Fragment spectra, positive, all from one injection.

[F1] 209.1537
209.1540:435[precursor] 191.1431:303[C13H19O+ (H2O lost)] 173.1321:113[C13H17+ (2 H2O lost)] 171.1443:51 163.1483:101[C12H19+ (CH2O2 lost)] 155.0866:47 149.1325:999[C11H17+ (C2H4O2 lost)] 149.0595:70 147.1171:69[C11H15+ (C2H6O2 lost)] 135.1165:79[C10H15+ (C3H6O2 lost)] 135.0800:64[C9H11O+ (C4H10O lost)] 121.1013:98[C9H13+ (C4H8O2 lost)] 117.9598:228 109.1012:80[C8H13+] 107.0855:477[C8H11+] 102.9695:49 95.0856:802[C7H11+] 93.0699:264[C7H9+] 84.9598:313 81.0700:214[C6H9+] 69.0702:78[C5H9+] 67.0546:53[C5H7+] 60.0059:38
Assignment: Composition C13H21O2+; not identified further. Eluted at 403 s.

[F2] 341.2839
341.2839:999[precursor] 324.2765:89 323.2731:688[C24H35+ (H2O lost)] 267.2105:40[C20H27+ (C4H10O lost)] 253.1943:39[C19H25+ (C5H12O lost)] 241.1944:63[C18H25+] 229.1969:57 227.1793:119[C17H23+] 215.1794:61[C16H23+] 213.1641:156[C16H21+] 199.1477:70[C15H19+] 189.1631:60[C14H21+] 187.1481:84[C14H19+] 185.1321:38[C14H17+] 175.1482:77[C13H19+] 173.1326:58[C13H17+] 161.1323:80[C12H17+] 159.1169:107[C12H15+] 149.1324:90[C11H17+] 147.1169:72[C11H15+] 145.1012:77[C11H13+] 135.1169:130[C10H15+] 133.1009:70[C10H13+] 123.1169:44[C9H15+] 121.1012:77[C9H13+] 119.0856:56[C9H11+] 111.0806:34[C7H11O+] 109.1011:88[C8H13+] 107.0855:69[C8H11+] 105.0701:43[C8H9+] 95.0855:101[C7H11+] 93.0699:44[C7H9+] 85.0650:52[C5H9O+] 83.0857:42[C6H11+] 81.0700:96[C6H9+] 67.0547:36[C5H7+]
Assignment: Composition C24H37O+; not identified further. Likely class: Steroids and steroid derivatives. Eluted at 404 s.
Chance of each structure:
- CC(CCC=O)C1CCC2C3CCC4CC(O)CCC4(C)C3=CCC12C as [M+H-H2O]+: 0.04
- CC(=O)CCCC1CCC2C3CC=C4CC(O)CCC4(C)C3CCC12C as [M+H-H2O]+: 0.03
- Lithocholic acid, CC(CCC(=O)O)C1CCC2C3CCC4CC(O)CCC4(C)C3CCC12C as [M+H-2H2O]+: 0.03
- not listed: 0.90

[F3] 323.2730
323.2732:999[precursor] 267.2113:41[C20H27+ (C4H8 lost)] 253.1950:31[C19H25+ (C5H10 lost)] 241.1947:43[C18H25+ (C6H10 lost)] 229.1951:36[C17H25+ (C7H10 lost)] 227.1795:80[C17H23+ (C7H12 lost)] 215.1801:57[C16H23+] 213.1638:151[C16H21+] 201.1640:42[C15H21+] 199.1479:57[C15H19+] 189.1634:25[C14H21+] 187.1482:99[C14H19+] 185.1325:25[C14H17+] 175.1483:45[C13H19+] 173.1326:59[C13H17+] 163.1482:20[C12H19+] 161.1323:70[C12H17+] 159.1170:82[C12H15+] 157.1007:23[C12H13+] 149.1325:36[C11H17+] 147.1165:64[C11H15+] 145.1011:37[C11H13+] 143.0856:21[C11H11+] 135.1169:64[C10H15+] 133.1013:38[C10H13+] 131.0856:24[C10H11+] 123.1173:37[C9H15+] 121.1011:49[C9H13+] 119.0855:47[C9H11+] 109.1012:70[C8H13+] 107.0856:60[C8H11+] 105.0699:47[C8H9+] 95.0856:76[C7H11+] 93.0699:40[C7H9+] 91.0542:21[C7H7+] 81.0701:71[C6H9+]
Assignment: Composition C24H35+; not identified further. Eluted at 404 s.

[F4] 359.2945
359.2944:999[precursor] 263.2003:104[C17H27O2+ (C7H12 lost)] 249.1851:112[C16H25O2+] 235.1694:99[C15H23O2+] 209.1534:106[C13H21O2+] 203.1795:108[C15H23+] 195.1378:290[C12H19O2+] 189.1636:138[C14H21+] 181.1221:130[C11H17O2+] 177.1637:138[C13H21+] 177.1274:138[C12H17O+] 175.1482:114[C13H19+] 167.1066:97[C10H15O2+] 163.1481:331[C12H19+] 163.1118:69[C11H15O+] 161.1322:135[C12H17+] 153.0912:86[C9H13O2+] 149.1325:593[C11H17+] 149.0966:65[C10H13O+] 147.1167:158[C11H15+] 135.1167:781[C10H15+] 133.1011:141[C10H13+] 123.1168:153[C9H15+] 121.1011:582[C9H13+] 119.0854:87[C9H11+] 109.1012:414[C8H13+] 107.0855:363[C8H11+] 105.0698:61[C8H9+] 97.1012:72[C7H13+] 95.0855:672[C7H11+] 93.0699:225[C7H9+] 83.0856:119[C6H11+] 81.0700:574[C6H9+] 79.0543:71[C6H7+] 69.0702:88[C5H9+] 67.0546:152[C5H7+]
Assignment: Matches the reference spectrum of Lithocholic acid. Formula C24H40O3, ion [M+H-H2O]+, structure CC(CCC(=O)O)C1CCC2C3CCC4CC(O)CCC4(C)C3CCC12C. Isomers are not excluded. Eluted at 405 s.

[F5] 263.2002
263.2007:999[precursor] 178.0535:162 149.1327:369[C11H17+] 135.1166:172[C10H15+] 121.1009:284[C9H13+] 107.0854:188[C8H11+] 95.0857:307[C7H11+] 82.0655:163 81.0699:231[C6H9+] 64.9779:201
Assignment: Composition C17H27O2+; not identified further. Eluted at 407 s.

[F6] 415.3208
415.3200:284[precursor] 357.2800:94[C24H37O2+ (C3H6O lost)] 274.2246:92 273.2211:999[C19H29O+] 256.2144:63 255.2107:993[C19H27+] 211.0394:53 173.1324:50[C13H17+] 161.1330:181[C12H17+] 159.1165:67[C12H15+] 147.1168:81[C11H15+] 121.1014:66[C9H13+] 81.0700:77[C6H9+] 66.9638:40
Assignment: Composition C27H43O3+; not identified further. Eluted at 407 s.

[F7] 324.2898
306.2784:48[C20H36NO+ (H2O lost)] 294.2793:22[C19H36NO+ (CH2O lost)] 282.2786:24[C18H36NO+ (C2H2O lost)] 265.2725:106 264.2684:999[C18H34N+ (C2H4O2 lost)] 252.2680:100[C17H34N+ (C3H4O2 lost)] 135.1168:29[C10H15+] 121.1009:48[C9H13+] 109.1012:22[C8H13+] 107.0855:22[C8H11+] 97.1011:11[C7H13+] 96.0808:11 95.0855:52[C7H11+] 93.0701:33[C7H9+] 83.0855:20[C6H11+] 82.0652:67 81.0700:42[C6H9+] 79.0545:36[C6H7+] 69.0702:23[C5H9+] 67.0546:32[C5H7+] 60.0449:42[C2H6NO+] 57.0704:13[C4H9+]
Assignment: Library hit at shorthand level: Cer 18:1;O2/2:0 | C20H39NO3 | [M+H-H2O]+. Double-bond positions are not determined. Eluted at 408 s.

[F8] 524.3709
524.3755:102[precursor] 506.3633:45 491.2813:31 258.1102:30 195.2092:27 184.0732:999[C5H15NO4P+] 124.9998:48[C2H6O4P+] 104.1070:834[C5H14NO+] 96.0971:24 86.0965:181[C5H12N+] 68.0101:23
Assignment: lysophosphatidylcholine; LPC 18:0; C26H54NO7P; [M+H]+. The spectrum gives chain length, not branching or attachment site. Eluted at 412 s.

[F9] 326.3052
326.3050:999[precursor] 308.2937:116 284.2948:188[C18H38NO+ (C2H2O lost)] 266.2835:338[C18H36N+ (C2H4O2 lost)] 152.9280:49 109.1013:97[C8H13+] 97.1011:61[C7H13+] 95.0856:257[C7H11+] 95.0160:102 83.0860:89[C6H11+] 81.0701:289[C6H9+] 74.9238:44 71.0858:50[C5H11+] 67.0545:65[C5H7+] 60.0448:596[C2H6NO+] 51.9481:42
Assignment: Composition C20H40NO2+; not identified further. Eluted at 415 s.

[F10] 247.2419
247.2421:999[precursor] 209.2658:49 191.1794:164[C14H23+ (C4H8 lost)] 177.1643:217[C13H21+ (C5H10 lost)] 163.1483:274[C12H19+ (C6H12 lost)] 149.1325:462[C11H17+ (C7H14 lost)] 135.1169:532[C10H15+] 124.0870:208 123.1168:153[C9H15+] 121.1013:508[C9H13+] 109.1013:240[C8H13+] 107.0856:317[C8H11+] 97.1006:50[C7H13+] 95.0857:310[C7H11+] 94.0662:41 93.0699:317[C7H9+] 93.0648:40 83.0857:47[C6H11+] 81.0701:354[C6H9+] 79.0544:169[C6H7+] 69.0702:85[C5H9+] 67.0547:95[C5H7+] 57.0704:51[C4H9+]
Assignment: Composition C18H31+; not identified further. Eluted at 416 s.

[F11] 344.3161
327.3090:77 326.3052:999[C20H40NO2+ (H2O lost)] 308.2948:102[C20H38NO+ (2 H2O lost)] 284.2953:262[C18H38NO+ (C2H4O2 lost)] 268.7989:53 266.2851:366[C18H36N+ (C2H6O3 lost)] 110.8724:46 97.1011:68[C7H13+] 95.0855:217[C7H11+] 83.0857:75[C6H11+] 81.0699:113[C6H9+] 70.0654:55[C4H8N+] 67.0548:107[C5H7+] 60.0449:488[C2H6NO+] 55.0549:38
Assignment: [M+H]+ of Cer 20:0;O2, C20H41NO3. Eluted at 416 s.

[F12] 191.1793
191.1792:999[precursor] 172.0131:40 149.1326:148[C11H17+ (C3H6 lost)] 135.1169:511[C10H15+ (C4H8 lost)] 133.0650:48 123.1170:46[C9H15+ (C5H8 lost)] 121.1012:517[C9H13+ (C5H10 lost)] 109.1013:284[C8H13+ (C6H10 lost)] 107.0855:311[C8H11+ (C6H12 lost)] 101.1145:32 97.1011:40[C7H13+ (C7H10 lost)] 95.0855:451[C7H11+ (C7H12 lost)] 93.0699:223[C7H9+ (C7H14 lost)] 83.0857:39[C6H11+] 81.0698:49[C6H9+] 74.9414:38 69.0702:147[C5H9+] 57.0703:47[C4H9+] 55.0549:40[C4H7+]
Assignment: Composition C14H23+; not identified further. Eluted at 419 s.

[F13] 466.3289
466.3318:252[precursor] 448.3187:178[C23H47NO5P+ (H2O lost)] 392.2907:37 313.3292:43 312.3257:497[C20H42NO+] 295.3187:112 294.3466:45 294.3148:999[C20H40N+] 294.2818:45 262.2717:27 258.8981:38 232.7378:33 157.0541:26 126.0220:202 89.9095:24 84.0810:141[C5H10N+] 83.0860:29
Assignment: Likely formula C23H48NO6P ([M+H]+, ion C23H49NO6P+). Likely class: Glycerophospholipids. Eluted at 420 s.
Chance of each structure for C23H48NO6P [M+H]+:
- CCCCCCCCC=CCCCCCCCCNCCOP(=O)(O)OCC(O)CO (in silico): 0.15
- not listed: 0.85

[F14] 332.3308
332.3309:999[precursor] 240.2688:271[C16H34N+ (C7H8 lost)] 195.9715:82 91.0542:473[C7H7+] 58.0658:100[C3H8N+]
Assignment: Benzyl-dimethyl-tetradecylammonium, CCCCCCCCCCCCCC[N+](C)(C)Cc1ccccc1 or a close isomer (C23H42N, [M]+). Likely class: Benzene and substituted derivatives. Eluted at 428 s.
Chance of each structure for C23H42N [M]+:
- Benzyl-dimethyl-tetradecylammonium, CCCCCCCCCCCCCC[N+](C)(C)Cc1ccccc1: 0.98
- not listed: 0.02

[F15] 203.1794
203.1794:999[precursor] 175.1479:38[C13H19+ (C2H4 lost)] 161.1323:184[C12H17+ (C3H6 lost)] 152.9943:22 148.1200:20 147.1167:262[C11H15+ (C4H8 lost)] 133.1010:424[C10H13+ (C5H10 lost)] 130.9765:37 129.9790:46 121.1012:76[C9H13+ (C6H10 lost)] 119.0857:235[C9H11+ (C6H12 lost)] 112.9667:114 111.9684:223 109.1010:128[C8H13+ (C7H10 lost)] 107.0853:113[C8H11+ (C7H12 lost)] 105.0700:172[C8H9+ (C7H14 lost)] 95.0855:141[C7H11+] 93.0698:72[C7H9+] 91.0541:25[C7H7+] 84.0967:16 81.0701:46[C6H9+] 69.0701:77[C5H9+] 67.0545:18[C5H7+] 55.0546:22[C4H7+] 53.0400:14
Assignment: Composition C15H23+; not identified further. Eluted at 458 s.

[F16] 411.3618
411.3625:999[precursor] 369.3263:60 231.2110:81[C17H27+] 217.1967:74 203.1793:360[C15H23+] 191.1795:248[C14H23+] 189.1640:443[C14H21+] 187.1475:74[C14H19+] 179.1428:91[C12H19O+] 177.1630:434[C13H21+] 175.1482:210[C13H19+] 163.1480:737[C12H19+] 161.1320:137[C12H17+] 159.1163:103[C12H15+] 149.1324:701[C11H17+] 147.1167:129[C11H15+] 137.1330:61[C10H17+] 135.1168:292[C10H15+] 133.8831:54 133.1010:71[C10H13+] 123.1168:102[C9H15+] 121.1012:359[C9H13+] 119.0854:216[C9H11+] 109.1012:359[C8H13+] 107.0854:407[C8H11+] 95.0856:676[C7H11+] 93.0697:131[C7H9+] 81.0701:248[C6H9+] 69.0702:99[C5H9+]
Assignment: Composition C29H47O+; not identified further. Likely class: Prenol lipids. Eluted at 458 s.

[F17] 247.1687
247.1692:180[precursor] 219.1745:31 203.7733:22 202.1665:115 201.1635:999[C15H21+ (CH2O2 lost)] 173.1330:27 145.1012:100[C11H13+] 133.1012:109[C10H13+] 131.0858:35 124.0871:125 107.0856:25 79.0823:21
Assignment: Likely formula C16H22O2 ([M+H]+, ion C16H23O2+). Eluted at 459 s.
Chance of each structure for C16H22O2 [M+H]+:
- 2-[4-[(1R,2R)-2-methylcyclohexyl]phenyl]propanoic acid, CC(C(=O)O)c1ccc(C2CCCCC2C)cc1: 0.12
- not listed: 0.88

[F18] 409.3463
409.3464:999[precursor] 324.6868:50 269.2269:56[C20H29+] 268.0565:46 229.1955:72[C17H25+] 215.1793:196[C16H23+] 207.1744:65[C14H23O+] 203.1793:439[C15H23+] 201.1638:497[C15H21+] 189.1642:107[C14H21+] 187.1481:290[C14H19+] 185.1309:54 177.1632:148[C13H21+] 175.1482:185[C13H19+] 173.1324:95[C13H17+] 163.1483:181[C12H19+] 161.1326:185[C12H17+] 159.1173:84[C12H15+] 149.1327:178[C11H17+] 147.1172:231[C11H15+] 145.1015:91[C11H13+] 135.0798:85[C9H11O+] 133.1010:224[C10H13+] 123.1165:65[C9H15+] 121.1011:249[C9H13+] 119.0856:235[C9H11+] 109.1013:244[C8H13+] 107.0857:320[C8H11+] 95.0855:334[C7H11+] 93.0699:80[C7H9+] 81.0702:54[C6H9+]
Assignment: Composition C29H45O+; not identified further. Eluted at 481 s.

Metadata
Organism: Rattus norvegicus
MS platform: Q Exactive
Method: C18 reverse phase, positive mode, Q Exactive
Extract: 50% MeOH
Setting: site MI
Material: cecum
Data set: CMI - SEED - Cecum Metabolomics
Repository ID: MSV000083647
